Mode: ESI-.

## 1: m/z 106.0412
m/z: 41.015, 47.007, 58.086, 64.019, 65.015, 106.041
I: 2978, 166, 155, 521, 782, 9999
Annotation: Ion C5H4N3-, likely [M-H]- of C5H5N3; structure open. Confidence 0.90. Eluted at 1106 s. Energy setting: 77.
Structure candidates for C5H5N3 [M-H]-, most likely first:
- 5-ethynyl-1H-imidazol-2-amine, C#Cc1cnc(N)[nH]1 0.10
- CC(CC#N)=NC#N (in silico) 0.04
- other 0.86
Peaks:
- 106.041 = C5H4N3- (precursor)
- 65.015 = C3HN2- (loss of C2H3N)
- 64.019 = C4H2N- (loss of CH2N2)

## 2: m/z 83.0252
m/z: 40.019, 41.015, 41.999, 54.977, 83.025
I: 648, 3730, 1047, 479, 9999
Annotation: Ion C3H3N2O-, likely [M-H]- of C3H4N2O; structure open. Confidence 0.95. Eluted at 1120 s. Energy setting: 77.
Structure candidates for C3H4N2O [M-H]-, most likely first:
- N-cyanoacetamide, CC(=O)NC#N 0.30
- other 0.70
Peaks:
- 83.025 = C3H3N2O- (precursor)
- 41.999 = CNO- (loss of C2H3N)
- 40.019 = C2H2N- (loss of HNCO)

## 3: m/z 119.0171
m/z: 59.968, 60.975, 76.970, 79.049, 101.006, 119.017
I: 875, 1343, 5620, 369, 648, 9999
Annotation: Best ion formula, uncertain: C4H7O2S-. Likely class: Sulfonyls. Confidence 0.51. Eluted at 1103 s. Energy setting: 77.
Peaks:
- 119.017 = C4H7O2S- (precursor)
- 101.006 = C4H5OS- (loss of H2O)
- 76.970 = CHO2S- (loss of C3H6)
- 60.975 = CHOS- (loss of C3H6O)

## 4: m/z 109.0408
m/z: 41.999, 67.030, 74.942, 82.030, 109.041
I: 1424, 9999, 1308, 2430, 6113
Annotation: Ion C5H5N2O-, likely [M-H]- of C5H6N2O; structure open. Confidence 0.99. Eluted at 1121 s. Energy setting: 77.
Structure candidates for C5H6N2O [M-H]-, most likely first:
- N-(1-cyanoethenyl)acetamide, C=C(C#N)NC(C)=O 0.08
- 1-(1H-pyrazol-4-yl)ethanone, CC(=O)c1cn[nH]c1 0.08
- other 0.84
Peaks:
- 109.041 = C5H5N2O- (precursor)
- 82.030 = C4H4NO- (loss of HCN)
- 67.030 = C3H3N2- (loss of C2H2O)
- 41.999 = CNO- (loss of C4H5N)

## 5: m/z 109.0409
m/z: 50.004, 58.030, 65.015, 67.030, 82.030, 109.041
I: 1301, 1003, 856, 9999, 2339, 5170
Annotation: Ion C5H5N2O-, likely [M-H]- of C5H6N2O; structure open. Confidence 0.99. Eluted at 1113 s. Energy setting: 77.
Structure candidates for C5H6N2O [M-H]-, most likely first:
- N-[(Z)-2-cyanoethenyl]acetamide, CC(=O)NC=CC#N 0.31
- N-(1-cyanoethenyl)acetamide, C=C(C#N)NC(C)=O 0.12
- 1-Acetylimidazole, CC(=O)n1ccnc1 0.04
- other 0.53
Peaks:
- 109.041 = C5H5N2O- (precursor)
- 82.030 = C4H4NO- (loss of HCN)
- 67.030 = C3H3N2- (loss of C2H2O)
- 65.015 = C3HN2- (loss of C2H4O)
- 50.004 = C3N- (loss of C2H5NO)

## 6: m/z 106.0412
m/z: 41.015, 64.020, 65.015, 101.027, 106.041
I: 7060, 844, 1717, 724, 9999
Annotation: Ion C5H4N3-, likely [M-H]- of C5H5N3; structure open. Confidence 0.90. Eluted at 1109 s. Energy setting: 77.
Structure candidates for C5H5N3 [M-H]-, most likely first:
- 5-ethynyl-1H-imidazol-2-amine, C#Cc1cnc(N)[nH]1 0.10
- CC(CC#N)=NC#N (in silico) 0.04
- other 0.86
Peaks:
- 106.041 = C5H4N3- (precursor)
- 65.015 = C3HN2- (loss of C2H3N)
- 64.020 = C4H2N- (loss of CH2N2)

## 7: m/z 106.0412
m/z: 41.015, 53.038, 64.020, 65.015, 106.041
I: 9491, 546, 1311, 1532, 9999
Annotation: Ion C5H4N3-, likely [M-H]- of C5H5N3; structure open. Confidence 0.90. Eluted at 1116 s. Energy setting: 77.
Structure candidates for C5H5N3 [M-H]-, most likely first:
- 5-ethynyl-1H-imidazol-2-amine, C#Cc1cnc(N)[nH]1 0.10
- CC(CC#N)=NC#N (in silico) 0.04
- other 0.86
Peaks:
- 106.041 = C5H4N3- (precursor)
- 65.015 = C3HN2- (loss of C2H3N)
- 64.020 = C4H2N- (loss of CH2N2)

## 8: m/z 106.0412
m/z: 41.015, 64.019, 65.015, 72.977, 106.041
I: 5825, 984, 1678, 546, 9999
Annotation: Ion C5H4N3-, likely [M-H]- of C5H5N3; structure open. Confidence 0.90. Eluted at 1123 s. Energy setting: 77.
Structure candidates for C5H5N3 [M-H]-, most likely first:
- 5-ethynyl-1H-imidazol-2-amine, C#Cc1cnc(N)[nH]1 0.10
- CC(CC#N)=NC#N (in silico) 0.04
- other 0.86
Peaks:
- 106.041 = C5H4N3- (precursor)
- 65.015 = C3HN2- (loss of C2H3N)
- 64.019 = C4H2N- (loss of CH2N2)

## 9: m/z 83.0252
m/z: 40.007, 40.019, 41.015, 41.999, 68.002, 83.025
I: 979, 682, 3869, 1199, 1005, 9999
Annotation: Ion C3H3N2O-, likely [M-H]- of C3H4N2O; structure open. Confidence 0.98. Eluted at 1113 s. Energy setting: 77.
Structure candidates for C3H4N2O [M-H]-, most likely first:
- N-cyanoacetamide, CC(=O)NC#N 0.31
- other 0.69
Peaks:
- 83.025 = C3H3N2O- (precursor)
- 68.002 = C2N2O-•
- 41.999 = CNO- (loss of C2H3N)
- 40.019 = C2H2N- (loss of HNCO)

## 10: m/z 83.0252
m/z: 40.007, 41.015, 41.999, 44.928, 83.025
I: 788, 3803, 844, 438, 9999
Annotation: Ion C3H3N2O-, likely [M-H]- of C3H4N2O; structure open. Confidence 0.95. Eluted at 1117 s. Energy setting: 77.
Structure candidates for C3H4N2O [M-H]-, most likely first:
- N-cyanoacetamide, CC(=O)NC#N 0.30
- other 0.70
Peaks:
- 83.025 = C3H3N2O- (precursor)
- 41.999 = CNO- (loss of C2H3N)

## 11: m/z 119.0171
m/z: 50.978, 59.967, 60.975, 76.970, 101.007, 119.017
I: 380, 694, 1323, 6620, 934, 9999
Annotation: Best ion formula, uncertain: C4H7O2S-. Likely class: Sulfonyls. Confidence 0.51. Eluted at 1122 s. Energy setting: 77.
Peaks:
- 119.017 = C4H7O2S- (precursor)
- 101.007 = C4H5OS- (loss of H2O)
- 76.970 = CHO2S- (loss of C3H6)
- 60.975 = CHOS- (loss of C3H6O)

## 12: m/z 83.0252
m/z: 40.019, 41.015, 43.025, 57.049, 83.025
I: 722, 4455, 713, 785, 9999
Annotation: Composition C3H3N2O-; not identified further. Confidence 1.00. Eluted at 1124 s. Energy setting: 77.
Structure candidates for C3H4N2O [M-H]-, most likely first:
- 1,3-Dihydroimidazol-2-one, O=c1[nH]cc[nH]1 0.28
- Cyanoacetamide, N#CCC(N)=O 0.04
- 4-amino-1H-azet-2-one, NC1=CC(=O)N1 0.04
- other 0.64
Peaks:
- 83.025 = C3H3N2O- (precursor)
- 40.019 = C2H2N- (loss of HNCO)

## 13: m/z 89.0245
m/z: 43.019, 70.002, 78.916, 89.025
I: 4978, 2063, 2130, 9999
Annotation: Composition C3H5O3-; not identified further. Confidence 1.00. Eluted at 1116 s. Energy setting: 77.
Peaks:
- 89.025 = C3H5O3- (precursor)
- 43.019 = C2H3O- (loss of CH2O2)

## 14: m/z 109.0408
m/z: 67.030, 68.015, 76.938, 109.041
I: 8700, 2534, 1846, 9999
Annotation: Ion C5H5N2O-, likely [M-H]- of C5H6N2O; structure open. Confidence 0.98. Eluted at 1106 s. Energy setting: 77.
Structure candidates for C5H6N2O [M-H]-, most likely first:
- 1-Acetylimidazole, CC(=O)n1ccnc1 0.34
- 6-imino-3H-pyridin-4-one, N=C1CC(=O)CC=N1 0.07
- other 0.59
Peaks:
- 109.041 = C5H5N2O- (precursor)
- 68.015 = C3H2NO- (loss of C2H3N)
- 67.030 = C3H3N2- (loss of C2H2O)

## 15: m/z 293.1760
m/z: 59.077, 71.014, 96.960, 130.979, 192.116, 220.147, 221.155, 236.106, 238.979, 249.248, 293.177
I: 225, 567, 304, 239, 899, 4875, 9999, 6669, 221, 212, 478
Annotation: Not annotated. Eluted at 1121 s. Energy setting: 77.

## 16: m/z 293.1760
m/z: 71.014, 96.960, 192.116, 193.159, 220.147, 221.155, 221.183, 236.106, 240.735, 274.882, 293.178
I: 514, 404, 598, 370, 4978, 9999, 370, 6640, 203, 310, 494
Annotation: Unassigned. Eluted at 1124 s. Energy setting: 77.

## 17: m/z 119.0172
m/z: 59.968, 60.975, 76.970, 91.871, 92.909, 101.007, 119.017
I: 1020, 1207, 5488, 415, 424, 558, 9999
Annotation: Best ion formula, uncertain: C4H7O2S-. Likely class: Sulfonyls. Confidence 0.51. Eluted at 1110 s. Energy setting: 77.
Peaks:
- 119.017 = C4H7O2S- (precursor)
- 101.007 = C4H5OS- (loss of H2O)
- 76.970 = CHO2S- (loss of C3H6)
- 60.975 = CHOS- (loss of C3H6O)

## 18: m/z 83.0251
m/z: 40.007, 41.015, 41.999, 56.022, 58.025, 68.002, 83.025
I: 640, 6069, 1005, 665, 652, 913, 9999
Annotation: Ion C3H3N2O-, likely [M-H]- of C3H4N2O; structure open. Confidence 0.96. Eluted at 1105 s. Energy setting: 77.
Structure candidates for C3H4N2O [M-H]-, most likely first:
- N-cyanoacetamide, CC(=O)NC#N 0.43
- other 0.57
Peaks:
- 83.025 = C3H3N2O- (precursor)
- 68.002 = C2N2O-•
- 41.999 = CNO- (loss of C2H3N)

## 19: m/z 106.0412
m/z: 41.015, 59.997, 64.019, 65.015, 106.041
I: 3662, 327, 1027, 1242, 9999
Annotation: Composition C5H4N3-; not identified further. Confidence 1.00. Eluted at 1120 s. Energy setting: 77.
Peaks:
- 106.041 = C5H4N3- (precursor)
- 65.015 = C3HN2- (loss of C2H3N)
- 64.019 = C4H2N- (loss of CH2N2)

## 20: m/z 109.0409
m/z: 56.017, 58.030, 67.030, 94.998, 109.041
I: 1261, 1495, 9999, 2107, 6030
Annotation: Ion C5H5N2O-, likely [M-H]- of C5H6N2O; structure open. Confidence 0.98. Eluted at 1118 s. Energy setting: 77.
Structure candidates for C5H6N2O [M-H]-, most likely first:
- 1-Acetylimidazole, CC(=O)n1ccnc1 0.36
- 1-imidazol-1-ylethenol, C=C(O)n1ccnc1 0.05
- 1-(1H-imidazol-2-yl)ethenol, C=C(O)c1ncc[nH]1 0.04
- other 0.55
Peaks:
- 109.041 = C5H5N2O- (precursor)
- 67.030 = C3H3N2- (loss of C2H2O)

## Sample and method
Source: Escherichia coli
MS platform: Thermo Orbitrap Exploris 240
Time: 2 h
Material: bacterial cell pellet
Dose: 4x MIC
Strain: clinical isolate
Project: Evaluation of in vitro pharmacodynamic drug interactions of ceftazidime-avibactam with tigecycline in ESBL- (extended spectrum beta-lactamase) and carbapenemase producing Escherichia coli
